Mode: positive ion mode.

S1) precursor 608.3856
{87.044, 12} C4H7O2+
{89.060, 100} C4H9O2+
{90.063, 5}
{131.070, 5}
{133.086, 62} C6H13O3+
{134.089, 4}
{175.097, 3}
{177.112, 13} C8H17O4+
Interpretation: Tentative: HO-PEG13-OH (C26H54O14, [M+NH4]+), C(COCCOCCO)OCCOCCOCCOCCOCCOCCOCCOCCOCCOCCO, or a close isomer. Eluted at 2.8 min.

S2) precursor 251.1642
{59.050, 13} C3H7O+
{85.065, 15} C5H9O+
{93.070, 19} C7H9+
{101.060, 100} C5H9O2+
{125.096, 15} C8H13O+
{133.101, 30} C10H13+
{151.112, 18} C10H15O+
{169.122, 31} C10H17O2+
{215.128, 20}
{251.164, 19} C15H23O3+ (precursor)
Interpretation: Ion formula C15H23O3+; adduct and structure open. Eluted at 3.0 min.

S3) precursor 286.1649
{81.034, 16} C5H5O+
{95.085, 16} C7H11+
{101.060, 25} C5H9O2+
{125.060, 100} C7H9O2+
{127.075, 26} C7H11O2+
{209.117, 45} C12H17O3+
{233.117, 16} C14H17O3+
{245.070, 37}
{251.128, 78} C14H19O4+
{269.138, 94} C14H21O5+
Interpretation: Ion formula C14H24NO5+; adduct and structure open. Eluted at 3.0 min.

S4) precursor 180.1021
{89.060, 5}
{111.968, 18}
{120.081, 12} C8H10N+
{121.101, 12} C9H13+
{123.080, 18} C8H11O+
{136.076, 19} C8H10NO+
{138.092, 12} C8H12NO+
{162.091, 6} C10H12NO+
{164.071, 26} C9H10NO2+
{180.102, 100} C10H14NO2+ (precursor)
Interpretation: Ion formula C10H14NO2+; adduct and structure open. Eluted at 3.0 min.

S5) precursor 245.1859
{69.070, 6} C5H9+
{86.096, 100} C5H12N+
{87.100, 6}
{95.086, 4} C7H11+
{109.065, 5} C7H9O+
{124.087, 8}
{125.060, 5} C7H9O2+
{169.086, 6}
{193.123, 11}
{211.133, 24}
Interpretation: Ion C12H25N2O3+, likely [M+H]+ of C12H24N2O3; structure open. Class: Carboxylic acids and derivatives. Eluted at 2.8 min.
Possible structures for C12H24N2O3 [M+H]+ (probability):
Leucylleucine, CC(C)CC(N)C(=O)NC(CC(C)C)C(=O)O, p=8%
H-Leu-Ile-OH, CCC(C)C(NC(=O)C(N)CC(C)C)C(=O)O, p=7%
Isoleucylisoleucine, CCC(C)C(N)C(=O)NC(C(=O)O)C(C)CC, p=4%
something else, p=81%

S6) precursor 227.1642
{71.049, 23} C4H7O+
{99.044, 26} C5H7O2+
{99.080, 24}
{109.101, 100} C8H13+
{121.101, 20} C9H13+
{123.081, 42} C8H11O+
{127.112, 26} C8H15O+
{151.112, 73} C10H15O+
{191.143, 20} C13H19O+
{209.154, 30} C13H21O2+
Interpretation: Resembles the [M+H]+ spectrum of 7-methylidene-10-oxo-4-propan-2-ylundec-5-enoic acid (C=C(C=CC(CCC(=O)O)C(C)C)CCC(C)=O, m/z 253.1798); the precursor differs by -C2H2. That gives C13H22O3 ([M+H]+). The formula is firmer than the structure. Eluted at 2.8 min.

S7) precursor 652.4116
{70.065, 3}
{73.065, 3} C4H9O+
{87.044, 16} C4H7O2+
{89.060, 100} C4H9O2+
{90.063, 5}
{120.081, 2}
{131.071, 3} C6H11O3+
{133.086, 64} C6H13O3+
{134.089, 4}
{177.112, 11} C8H17O4+
Interpretation: Formula C28H58O15, ion [M+NH4]+. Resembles HO-PEG14-OH (OCCOCCOCCOCCOCCOCCOCCOCCOCCOCCOCCOCCOCCOCCO) but not peak for peak; possibly an isomer. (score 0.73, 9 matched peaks). Eluted at 2.9 min.

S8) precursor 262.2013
{71.049, 12} C4H7O+
{109.101, 95} C8H13+
{123.081, 22} C8H11O+
{127.112, 75} C8H15O+
{151.112, 31} C10H15O+
{169.122, 11} C10H17O2+
{191.143, 21} C13H19O+
{209.154, 67} C13H21O2+
{227.164, 100} C13H23O3+
{228.168, 16}
Interpretation: Ion C13H28NO4+, likely [M+NH4]+ of C13H24O4; structure open. Eluted at 2.8 min.
Possible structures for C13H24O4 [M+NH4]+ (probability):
CC(=O)CCC(O)C1(C)CCC(C(C)(C)O)O1, p=11%
something else, p=89%

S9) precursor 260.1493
{99.044, 21} C5H7O2+
{123.081, 25} C8H11O+
{125.096, 20} C8H13O+
{143.107, 54} C8H15O2+
{165.091, 16} C10H13O2+
{179.107, 39} C11H15O2+
{183.102, 65} C10H15O3+
{207.102, 100} C12H15O3+
{225.112, 33} C12H17O4+
{243.123, 48} C12H19O5+
Interpretation: Ion formula C12H22NO5+; adduct and structure open. Eluted at 2.8 min.

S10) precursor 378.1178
{70.065, 6}
{84.081, 6}
{86.096, 9}
{89.060, 5} C4H9O2+
{120.081, 7}
{181.050, 19} C9H9O4+
{187.144, 5}
{207.065, 17} C11H11O4+
{301.070, 100} C16H13O6+
{302.074, 22}
Interpretation: Ion C18H20NO8+, likely [M+NH4]+ of C18H16O8; structure open. Eluted at 2.8 min.

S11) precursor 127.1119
{67.055, 28} C5H7+
{69.070, 38} C5H9+
{71.049, 11} C4H7O+
{81.070, 13} C6H9+
{82.065, 16}
{84.960, 18}
{100.024, 11}
{105.003, 9}
{109.101, 100} C8H13+
{110.105, 8}
Interpretation: Ion formula C8H15O+; adduct and structure open. Eluted at 2.9 min.
Possible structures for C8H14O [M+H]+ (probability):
sulcatone, CC(=O)CCC=C(C)C, p=32%
5-Octen-2-one, CCC=CCCC(C)=O, p=5%
5-Methyl-5-hepten-2-one, CC=C(C)CCC(C)=O, p=5%
something else, p=58%

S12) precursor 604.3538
{69.034, 14} C4H5O+
{70.065, 10}
{83.049, 9} C5H7O+
{86.096, 14}
{87.044, 39} C4H7O2+
{89.060, 100} C4H9O2+
{99.044, 38} C5H7O2+
{111.044, 19} C6H7O2+
{133.086, 49} C6H13O3+
{155.070, 12} C8H11O3+
Interpretation: Ion C26H54NO14+, likely [M+NH4]+ of C26H50O14; structure open. Eluted at 2.7 min.
Possible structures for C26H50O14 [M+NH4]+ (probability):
OCCOCCOCCOCCOCCOC1COC2C(OCCOCCOCCOCCOCCO)COC12 (in silico), p=11%
OCCOCCOCCOCCOCCOCCOC1COC2C(OCCOCCOCCOCCO)COC12 (in silico), p=4%
something else, p=85%

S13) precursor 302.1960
{69.070, 13} C5H9+
{74.024, 14} C2H4NO2+
{99.044, 17} C5H7O2+
{127.076, 42} C7H11O2+
{132.029, 23} C4H6NO4+
{142.086, 78} C7H12NO2+
{160.097, 20} C7H14NO3+
{180.102, 15}
{188.092, 100} C8H14NO4+
{256.191, 24} C14H26NO3+
Interpretation: Ion C15H28NO5+, likely [M+H]+ of C15H27NO5; structure open. Class: Carboxylic acids and derivatives. Eluted at 2.8 min.

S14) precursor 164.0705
{55.055, 10} C4H7+
{57.070, 21}
{89.060, 19}
{91.054, 4} C7H7+
{120.081, 5} C8H10N+
{123.081, 6}
{136.076, 100} C8H10NO+
{137.079, 9}
{139.983, 5}
{164.071, 28} C9H10NO2+ (precursor)
Interpretation: Ion formula C9H10NO2+; adduct and structure open. Eluted at 2.9 min.
Possible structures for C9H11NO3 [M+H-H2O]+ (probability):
Tyrosine, NC(Cc1ccc(O)cc1)C(=O)O, p=15%
something else, p=85%

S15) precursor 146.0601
{84.045, 4}
{84.081, 4}
{91.054, 4} C7H7+
{100.076, 3}
{100.112, 14}
{118.065, 100} C8H8N+
{119.069, 10}
{122.019, 6}
{123.964, 11}
{146.060, 40} C9H8NO+ (precursor)
Interpretation: Ion formula C9H8NO+; adduct and structure open. Class: Indoles and derivatives. Eluted at 2.9 min.

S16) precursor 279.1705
{86.096, 100} C5H12N+
{87.100, 5}
{97.101, 4} C7H13+
{120.081, 6} C8H10N+
{125.096, 6} C8H13O+
{166.086, 8} C9H12NO2+
{171.102, 4}
{189.112, 6}
{227.128, 14}
{245.138, 13}
Interpretation: Ion C15H23N2O3+, likely [M+H]+ of C15H22N2O3; structure open. Class: Carboxylic acids and derivatives. Eluted at 3.0 min.
Possible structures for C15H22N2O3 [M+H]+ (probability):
H-Leu-Phe-OH, CC(C)CC(N)C(=O)NC(Cc1ccccc1)C(=O)O, p=6%
H-Ile-Phe, CCC(C)C(N)C(=O)NC(Cc1ccccc1)C(=O)O, p=4%
something else, p=90%

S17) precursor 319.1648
{74.097, 28} C4H12N+
{86.096, 65} C5H12N+
{99.044, 26} C5H7O2+
{101.060, 26} C5H9O2+
{151.039, 30} C8H7O3+
{177.055, 47} C10H9O3+
{196.097, 24} C10H14NO3+
{257.165, 90} C16H21N2O+
{301.154, 97} C17H21N2O3+
{319.165, 100} C17H23N2O4+ (precursor)
Interpretation: Ion C17H23N2O4+, likely [M+H]+ of C17H22N2O4; structure open. Eluted at 2.9 min.

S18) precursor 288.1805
{82.065, 18} C5H8N+
{98.096, 16} C6H12N+
{110.060, 7} C6H8NO+
{128.071, 100} C6H10NO2+
{144.102, 7} C7H14NO2+
{146.081, 18} C6H12NO3+
{174.076, 97} C7H12NO4+
{242.175, 36} C13H24NO3+
{253.143, 10} C14H21O4+
{288.181, 11} C14H26NO5+ (precursor)
Interpretation: Ion C14H26NO5+, likely [M+H]+ of C14H25NO5; structure open. Class: Carboxylic acids and derivatives. Eluted at 3.0 min.

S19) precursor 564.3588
{73.065, 2} C4H9O+
{87.044, 12} C4H7O2+
{89.060, 100} C4H9O2+
{90.063, 4}
{131.070, 3} C6H11O3+
{133.086, 55} C6H13O3+
{134.089, 4}
{177.112, 12} C8H17O4+
Interpretation: [M+NH4]+ of C24H50O13. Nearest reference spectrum dodecaethylene glycol, OCCOCCOCCOCCOCCOCCOCCOCCOCCOCCOCCOCCO; the fit is partial, so an isomer is as likely. Class: Organic oxygen compounds > Organooxygen compounds. Eluted at 2.7 min.

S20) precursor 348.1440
{121.029, 5} C7H5O2+
{147.044, 4}
{180.102, 3}
{253.086, 13} C16H13O3+
{267.101, 4}
{277.086, 32} C18H13O3+
{278.089, 8}
{295.096, 100} C18H15O4+
{296.100, 23}
{313.107, 9} C18H17O5+
Interpretation: Ion C18H22NO6+, likely [M+NH4]+ of C18H18O6; structure open. Eluted at 3.0 min.
Possible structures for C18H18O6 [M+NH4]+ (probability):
O=C(O)CCc1ccc(Oc2cc(CCC(=O)O)ccc2O)cc1, p=9%
O=C(O)CCc1ccc(O)c(-c2cc(CCC(=O)O)ccc2O)c1, p=8%
O=C(O)CC(c1cccc(O)c1)C(CC(=O)O)c1cccc(O)c1 (in silico), p=3%
something else, p=80%

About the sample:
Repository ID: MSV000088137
